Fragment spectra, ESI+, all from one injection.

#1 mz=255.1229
major [above 50% of base peak] | 123.080 149.096 [C10H13O+] 177.091 [C11H13O2+] 191.107 [C12H15O2+] 219.102 [C13H15O3+] 237.112 [C13H17O4+] 255.121 [precursor]
moderate [10-50%] | 109.065 [C7H9O+] 195.101 [C11H15O3+] 209.117 [C12H17O3+]
Call: Likely formula C13H18O5 ([M+H]+, ion C13H19O5+). RT = 4.6 min.
Ranked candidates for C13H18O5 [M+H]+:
- CC12CCC3CCCC4CC(=O)OC(O1)C34OO2 0.18
- CC(=O)C(CC(=O)O)C1=C(O)CC(C)(C)CC1=O 0.03
- none of these 0.79

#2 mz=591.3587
major [above 50% of base peak] | 89.060 [C4H9O2+ (*CCOCCO)] 133.086 [C6H13O3+ (*CCOCCOCCO)]
moderate [10-50%] | 87.044 [C4H7O2+] 177.112 [C8H17O4+ (*CCOCCOCCOCCO)] 307.116 307.152 323.146
minor [below 10%] | 163.076 [C10H11O2+] 207.098 293.136
Call: [M+H]+ of C26H54O14: HO-PEG13-OH, OCCOCCOCCOCCOCCOCCOCCOCCOCCOCCOCCOCCOCCO. Class: Organooxygen compounds. RT = 4.7 min.
Ranked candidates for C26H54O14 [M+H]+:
- HO-PEG13-OH, OCCOCCOCCOCCOCCOCCOCCOCCOCCOCCOCCOCCOCCO 0.92
- none of these 0.08

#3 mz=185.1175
major [above 50% of base peak] | 107.086 [C8H11+] 121.101 149.096 [C10H13O+] 167.107 [C10H15O2+]
moderate [10-50%] | 79.054 [C6H7+] 93.070 [C7H9+] 97.065 [C6H9O+] 109.065 [C7H9O+] 139.112 [C9H15O+] 167.070
Call: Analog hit: Loliolide | CC1(C)CC(O)CC2(C)OC(=O)C=C12 | [M+H]+ | delta -12.0000 | -C. Ion C10H17O3+, neutral C10H16O3. The formula is firmer than the structure. RT = 4.7 min

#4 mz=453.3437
major [above 50% of base peak] | 453.343 [precursor]
moderate [10-50%] | 100.112 [C6H14N+] 209.165 [C12H21N2O+] 210.149 [C12H20NO2+] 435.333 [C24H43N4O3+]
minor [below 10%] | 139.086 [C7H11N2O+] 182.154 [C11H20NO+] 226.191 [C12H24N3O+] 326.280 [C18H36N3O2+] 336.229 [C18H30N3O3+]
Call: Composition C24H45N4O4+; not identified further. Class: Lactams. RT = 4.7 min

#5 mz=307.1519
major [above 50% of base peak] | 307.151 [precursor]
moderate [10-50%] | 289.142 [C15H22NaO4+]
minor [below 10%] | 109.065 [C7H9O+] 122.060 145.101 [C11H13+] 167.068 [C7H12NaO3+] 173.096 [C12H13O+] 266.100 271.133 289.112
Call: Likely formula C15H24O5 ([M+Na]+, ion C15H24NaO5+). RT = 4.8 min

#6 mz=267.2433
major [above 50% of base peak] | 114.091 [C6H12NO+] 131.118 [C6H15N2O+] 267.243 [precursor]
moderate [10-50%] | 199.180 [C11H23N2O+]
minor [below 10%] | 99.044 109.065 143.118 [C7H15N2O+] 149.096 197.165 [C11H21N2O+] 249.148
Call: Likely formula C16H30N2O ([M+H]+, ion C16H31N2O+). RT = 4.9 min

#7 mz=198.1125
major [above 50% of base peak] | 124.076 [C7H10NO+]
moderate [10-50%] | 138.091 [C8H12NO+] 166.086 [C9H12NO2+] 198.112 [precursor]
minor [below 10%] | 95.085 96.081 110.060 121.065 152.107 [C9H14NO+] 180.110
Call: Likely formula C10H15NO3 ([M+H]+, ion C10H16NO3+). RT = 5.1 min

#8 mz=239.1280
major [above 50% of base peak] | 123.080 161.096 [C11H13O+] 179.107 [C11H15O2+] 221.117 [C13H17O3+] 239.126 [precursor]
moderate [10-50%] | 111.044 163.075 [C10H11O2+] 175.112 [C12H15O+] 193.122 [C12H17O2+] 203.107 [C13H15O2+]
Call: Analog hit: artemisinin | CC1CCC2C(C)C(=O)OC3OC4(C)CCC1C32OO4 | [M+H-H2O]+ | delta -26.0157 | -C2H2. Ion formula C13H19O4+. The scaffold is a hypothesis. RT = 5.1 min

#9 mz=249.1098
major [above 50% of base peak] | 249.110 [precursor]
moderate [10-50%] | 107.086 [C8H11+] 109.065 [C7H9O+] 149.096 [C10H13O+] 189.127 231.137
minor [below 10%] | 99.044 [C5H7O2+] 131.086 [C10H11+] 191.107 [C12H15O2+] 213.127
Call: Likely formula C12H18O4 ([M+Na]+, ion C12H18NaO4+). RT = 5.1 min

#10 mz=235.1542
major [above 50% of base peak] | 101.060 [C5H9O2+]
minor [below 10%] | 95.049 [C6H7O+] 105.070 [C8H9+] 147.080 [C10H11O+] 171.117 175.075 175.112 177.091 189.090 217.122
Call: Likely formula C11H22O5 ([M+H]+, ion C11H23O5+). RT = 5.2 min

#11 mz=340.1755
major [above 50% of base peak] | 95.085 [C7H11+] 175.112 [C12H15O+] 294.170 [C16H24NO4+] 340.175 [precursor]
moderate [10-50%] | 80.050 [C5H6N+] 202.122 [C13H16NO+] 203.106 [C13H15O2+] 207.138 [C13H19O2+] 234.149 [C14H20NO2+] 262.144 [C15H20NO3+]
Call: Likely formula C17H25NO6 ([M+H]+, ion C17H26NO6+). Class: Carboxylic acids and derivatives. RT = 5.2 min

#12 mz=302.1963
major [above 50% of base peak] | 209.117 [C12H17O3+] 267.159 [C15H23O4+]
moderate [10-50%] | 249.148 [C15H21O3+]
minor [below 10%] | 99.044 121.101 149.096 [C10H13O+] 167.107 191.107 [C12H15O2+] 207.138 [C13H19O2+] 231.138 [C15H19O2+]
Call: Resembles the [M+NH4]+ spectrum of Cyperanic acid (C=C(C(=O)O)C1CCC2(C)CCC(O)C2(C(C)=O)C1, m/z 284.1856); the precursor differs by +H2O. That gives C15H28NO5+. The link is tentative. RT = 5.2 min

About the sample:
Source given for the study: environmental samples
MS platform: Q Exactive
Preparation in this study: DOM solid-phase extracted on PPL cartridges, eluted with methanol; LC-MS on Q Exactive.
Extract: PPL solid-phase extraction, methanol
Setting: water depth 12 m
Material: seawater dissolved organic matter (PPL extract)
Title: DOM - Patagonia Fjord
Repository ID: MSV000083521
